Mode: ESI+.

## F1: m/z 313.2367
91.0546 | 46 "C7H7+";
95.0859 | 47 "C7H11+";
215.9512 | 47;
217.1949 | 72 "C16H25+";
227.1792 | 51 "C17H23+";
235.2054 | 152 "C16H27O+";
245.1898 | 78 "C17H25O+";
263.2002 | 1000 "C17H27O2+";
281.2108 | 113 "C17H29O3+";
299.2213 | 73 "C17H31O4+"
Call: The ion is C18H33O4+. (p = 1.00). Observed at 616 s.

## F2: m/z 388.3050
81.0704 | 355 "C6H9+";
95.0860 | 457 "C7H11+";
109.1015 | 1000 "C8H13+";
201.1483 | 267 "C11H21O3+";
215.1642 | 331 "C12H23O3+";
215.9842 | 575;
289.2157 | 266 "C19H29O2+";
293.2473 | 799 "C19H33O2+";
321.2426 | 335 "C20H33O3+";
339.2529 | 795 "C20H35O4+"
Call: The ion is C21H42NO5+. Likely class: Fatty Acyls. (p = 1.00). Observed at 637 s.

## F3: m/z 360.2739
81.0704 | 40 "C6H9+";
95.0860 | 56 "C7H11+";
111.0443 | 111 "C6H7O2+";
121.1013 | 50 "C9H13+";
223.2055 | 191 "C15H27O+";
251.2003 | 140 "C16H27O2+";
261.1849 | 64 "C17H25O2+";
279.1952 | 374 "C17H27O3+";
297.2057 | 1000 "C17H29O4+";
311.2214 | 222 "C18H31O4+"
Call: Ion C19H38NO5+, likely [M+NH4]+ of C19H34O5; structure open. (p = 0.96). Observed at 629 s.

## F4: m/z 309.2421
69.0705 | 172 "C5H9+";
81.0704 | 226 "C6H9+";
95.0860 | 229 "C7H11+";
121.1013 | 172 "C9H13+";
165.1274 | 222 "C11H17O+";
179.1066 | 164 "C11H15O2+";
193.1223 | 602 "C12H17O2+";
277.1798 | 350;
277.2159 | 1000 "C18H29O2+";
309.2419 | 656 "C19H33O3+ precursor"
Call: The ion is C19H33O3+. (p = 1.00). Observed at 618 s.

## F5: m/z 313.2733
57.0342 | 69 "C3H5O+";
57.0706 | 249 "C4H9+";
69.0705 | 57 "C5H9+";
71.0862 | 214 "C5H11+";
81.0704 | 80 "C6H9+";
83.0861 | 77 "C6H11+";
85.1017 | 135 "C6H13+";
95.0860 | 137 "C7H11+";
109.1015 | 65 "C8H13+";
313.2733 | 1000 "C19H37O3+ precursor"
Call: The ion is C19H37O3+. (p = 1.00). Observed at 632 s.

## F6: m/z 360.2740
81.0704 | 202 "C6H9+";
95.0859 | 314 "C7H11+";
109.1014 | 206 "C8H13+";
215.1793 | 285 "C16H23+";
233.1897 | 280 "C16H25O+";
261.1845 | 194 "C17H25O2+";
265.2160 | 1000 "C17H29O2+";
279.1952 | 244 "C17H27O3+";
297.2058 | 214 "C17H29O4+";
311.2214 | 365 "C18H31O4+"
Call: The ion is C19H38NO5+. (p = 0.99). Observed at 614 s.

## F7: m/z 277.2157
67.0549 | 98 "C5H7+";
79.0548 | 101 "C6H7+";
81.0704 | 140 "C6H9+";
93.0703 | 274 "C7H9+";
95.0860 | 118 "C7H11+";
107.0858 | 177 "C8H11+";
121.1013 | 172 "C9H13+";
135.1168 | 170 "C10H15+";
149.1325 | 130 "C11H17+";
277.2159 | 1000 "C18H29O2+ precursor"
Call: The ion is C18H29O2+. Possibly formed in the source. (p = 1.00). Observed at 617 s.

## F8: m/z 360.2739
95.0861 | 129 "C7H11+";
109.1013 | 105 "C8H13+";
111.0444 | 111 "C6H7O2+";
217.1764 | 153;
217.1899 | 109;
251.2004 | 173 "C16H27O2+";
261.1848 | 287 "C17H25O2+";
279.1952 | 550 "C17H27O3+";
297.2056 | 1000 "C17H29O4+";
311.2213 | 385 "C18H31O4+"
Call: Ion C19H38NO5+, likely [M+NH4]+ of C19H34O5; structure open. (p = 0.95). Observed at 622 s.

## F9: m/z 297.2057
81.0705 | 272 "C6H9+";
95.0860 | 448 "C7H11+";
109.1015 | 349 "C8H13+";
111.0443 | 472 "C6H7O2+";
121.1013 | 322 "C9H13+";
209.1899 | 513 "C14H25O+";
237.1845 | 279 "C15H25O2+";
265.1797 | 742 "C16H25O3+";
279.2319 | 315;
283.1902 | 1000 "C16H27O4+"
Call: The ion is C17H29O4+. (p = 0.97). Observed at 613 s.

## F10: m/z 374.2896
81.0705 | 463 "C6H9+";
83.0861 | 417 "C6H11+";
95.0859 | 411 "C7H11+";
109.1014 | 478 "C8H13+";
123.1169 | 632 "C9H15+";
187.1327 | 926 "C10H19O3+";
201.1484 | 783 "C11H21O3+";
215.1641 | 396 "C12H23O3+";
279.2313 | 741 "C18H31O2+";
325.2368 | 1000 "C19H33O4+"
Call: The ion is C20H40NO5+. (p = 1.00). Observed at 620 s.

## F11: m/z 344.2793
69.0705 | 62 "C5H9+";
123.1168 | 76 "C9H15+";
220.9718 | 115;
249.2213 | 152 "C17H29O+";
277.2160 | 1000 "C18H29O2+";
295.2268 | 93 "C18H31O3+";
303.1928 | 87;
309.2419 | 92 "C19H33O3+";
313.2371 | 197 "C18H33O4+";
327.2523 | 125 "C19H35O4+"
Call: The ion is C19H38NO4+. (p = 1.00). Observed at 634 s.

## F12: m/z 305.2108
119.0856 | 42 "C9H11+";
133.1012 | 50 "C10H13+";
145.1011 | 52 "C11H13+";
161.0960 | 221 "C11H13O+";
215.8711 | 42;
227.1790 | 40 "C17H23+";
245.1898 | 127 "C17H25O+";
255.1740 | 56 "C18H23O+";
273.1845 | 1000 "C18H25O2+";
305.2105 | 93 "C19H29O3+ precursor"
Call: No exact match. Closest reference: Butaprost, CCCC1(C(O)CC=CC2C(O)CC(=O)C2CCCCCCC(=O)OC)CCC1 ([M+H-2H2O]+ 373.2737), shifted by -68.0626 (-C5H8). Ion formula C19H29O3+. The scaffold is a hypothesis. Observed at 614 s.

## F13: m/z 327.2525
63.0270 | 242;
69.0705 | 396 "C5H9+";
83.0861 | 324 "C6H11+";
95.0859 | 254 "C7H11+";
97.1016 | 382 "C7H13+";
216.1409 | 375;
277.2160 | 1000 "C18H29O2+";
295.2267 | 266 "C18H31O3+";
309.2419 | 317 "C19H33O3+";
327.2503 | 854 "C19H35O4+ precursor"
Call: The ion is C19H35O4+. (p = 1.00). Observed at 618 s.

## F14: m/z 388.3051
81.0705 | 196 "C6H9+";
95.0860 | 251 "C7H11+";
109.1014 | 205 "C8H13+";
275.2365 | 139 "C19H31O+";
293.2473 | 236 "C19H33O2+";
303.2316 | 362 "C20H31O2+";
307.2632 | 178 "C20H35O2+";
321.2422 | 1000 "C20H33O3+";
347.2189 | 140;
353.2685 | 449 "C21H37O4+"
Call: The ion is C21H42NO5+. (p = 1.00). Observed at 619 s.

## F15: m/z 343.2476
81.0704 | 170 "C6H9+";
95.0860 | 196 "C7H11+";
109.1016 | 150 "C8H13+";
111.0443 | 147 "C6H7O2+";
121.1014 | 117 "C9H13+";
220.9720 | 111;
223.2055 | 251 "C15H27O+";
251.2005 | 183 "C16H27O2+";
279.1952 | 389 "C17H27O3+";
297.2057 | 1000 "C17H29O4+"
Call: Ion C19H35O5+, likely [M+H]+ of C19H34O5; structure open. (p = 0.94). Observed at 631 s.

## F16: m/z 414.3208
57.0706 | 146 "C4H9+";
71.0862 | 322 "C5H11+";
85.1017 | 245 "C6H13+";
89.0602 | 397;
121.0649 | 414 "C8H9O+";
133.0859 | 200;
165.0909 | 375 "C10H13O2+";
220.9768 | 146;
271.1537 | 1000 "C14H23O5+";
397.2946 | 240 "C23H41O5+"
Call: The ion is C23H44NO5+. (p = 1.00). Observed at 635 s.

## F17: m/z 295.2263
67.0549 | 123 "C5H7+";
69.0705 | 138 "C5H9+";
81.0704 | 149 "C6H9+";
93.0703 | 183 "C7H9+";
95.0496 | 151 "C6H7O+";
107.0859 | 142 "C8H11+";
151.1117 | 293 "C10H15O+";
161.1324 | 130 "C12H17+";
277.2160 | 1000 "C18H29O2+";
295.2264 | 200 "C18H31O3+ precursor"
Call: The ion is C18H31O3+. Likely class: Fatty Acyls. (p = 1.00). Observed at 621 s.

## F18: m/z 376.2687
83.0860 | 157 "C6H11+";
97.1016 | 217 "C7H13+";
111.0807 | 148 "C7H11O+";
125.0961 | 432 "C8H13O+";
135.0804 | 96 "C9H11O+";
153.0909 | 100 "C9H13O2+";
189.1120 | 429 "C9H17O4+";
203.1276 | 1000 "C10H19O4+";
217.1433 | 179 "C11H21O4+";
345.2267 | 251 "C18H33O6+"
Call: Ion C19H38NO6+, likely [M+NH4]+ of C19H34O6; structure open. (p = 0.88). Observed at 615 s.

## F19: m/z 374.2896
81.0705 | 186 "C6H9+";
95.0860 | 178 "C7H11+";
109.1015 | 174 "C8H13+";
135.1168 | 109 "C10H15+";
229.1948 | 205 "C17H25+";
247.2056 | 256 "C17H27O+";
275.2003 | 261 "C18H27O2+";
279.2316 | 1000 "C18H31O2+";
293.2108 | 346 "C18H29O3+";
325.2371 | 391 "C19H33O4+"
Call: The ion is C20H40NO5+. (p = 1.00). Observed at 626 s.

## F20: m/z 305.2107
81.0704 | 82 "C6H9+";
95.0859 | 81 "C7H11+";
121.1013 | 89 "C9H13+";
133.1011 | 106 "C10H13+";
145.1012 | 84 "C11H13+";
161.0960 | 128 "C11H13O+";
245.1898 | 236 "C17H25O+";
255.1742 | 125 "C18H23O+";
273.1845 | 1000 "C18H25O2+";
305.2101 | 382 "C19H29O3+ precursor"
Call: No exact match. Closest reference: Butaprost, CCCC1(C(O)CC=CC2C(O)CC(=O)C2CCCCCCC(=O)OC)CCC1 ([M+H-2H2O]+ 373.2737), shifted by -68.0626 (-C5H8). That gives C19H29O3+. The link is tentative. Observed at 620 s.

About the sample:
Source given for the study: environmental samples
This injection: material: algae extract 45% in marine DOM; method: laboratory 8; extract: PPL solid-phase extraction
Data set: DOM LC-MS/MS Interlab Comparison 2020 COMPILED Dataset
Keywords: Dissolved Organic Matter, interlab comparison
